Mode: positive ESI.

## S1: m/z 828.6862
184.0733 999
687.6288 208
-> Level 3: PC O-40:2 | C48H94NO7P | [M+H]+.
Fragment ions: 687.6288 C45H83O4+ (C3H12NO3P lost); 184.0733 C5H15NO4P+

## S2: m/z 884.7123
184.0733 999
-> Ion formula probably C51H99NO8P+. Likely class: Glycerophospholipids.
Fragment ions: 184.0733 C5H15NO4P+

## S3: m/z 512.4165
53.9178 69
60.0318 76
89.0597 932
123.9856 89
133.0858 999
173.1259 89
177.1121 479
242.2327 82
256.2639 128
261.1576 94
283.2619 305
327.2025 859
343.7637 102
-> C26H58NO8+; most likely C26H54O8 as [M+NH4]+. No structure assigned. Likely class: Organooxygen compounds.
Fragment ions: 327.2025 C14H31O8+ (C12H27N lost); 256.2639 C16H34NO+; 177.1121 C8H17O4+; 133.0858 C6H13O3+; 89.0597 C4H9O2+
Structure candidates for C26H54O8 [M+NH4]+, most likely first: Dodecylheptaglycol, CCCCCCCCCCCCOCCOCCOCCOCCOCCOCCOCCO (0.30); CCCCCCCCCCC(C)OCCOCCOCCOCCOCCOCCOCCO (in silico) (0.05); none of these (0.65)

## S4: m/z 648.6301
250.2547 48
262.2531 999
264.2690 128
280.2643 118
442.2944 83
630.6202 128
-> C42H82NO3+; most likely C42H81NO3 as [M+H]+. No structure assigned.
Fragment ions: 630.6202 C42H80NO2+ (H2O lost); 280.2643 C18H34NO+; 264.2690 C18H34N+; 262.2531 C18H32N+

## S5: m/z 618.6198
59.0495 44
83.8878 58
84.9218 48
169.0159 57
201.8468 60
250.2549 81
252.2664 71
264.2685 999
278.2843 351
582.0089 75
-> Lipid: Cer 41:1;O2 (C41H81NO3, [M+H-H2O]+). Sum composition; the individual chains are not resolved.
Fragment ions: 278.2843 C19H36N+; 264.2685 C18H34N+; 59.0495 C3H7O+

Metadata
Sample origin: Homo sapiens
MS platform: Thermo Q Exactive Orbitrap
Sample: material: prostate cancer cells; strain: 22Rv1; extract: butanol-methanol 1:1; genotype: THEM6 knockout 1 (CRISPR); chromatography: Reversed phase; Acquity CSH C18 (100 x 2.1mm, 1.7um); condition: 22rv1_T6_KO1
Data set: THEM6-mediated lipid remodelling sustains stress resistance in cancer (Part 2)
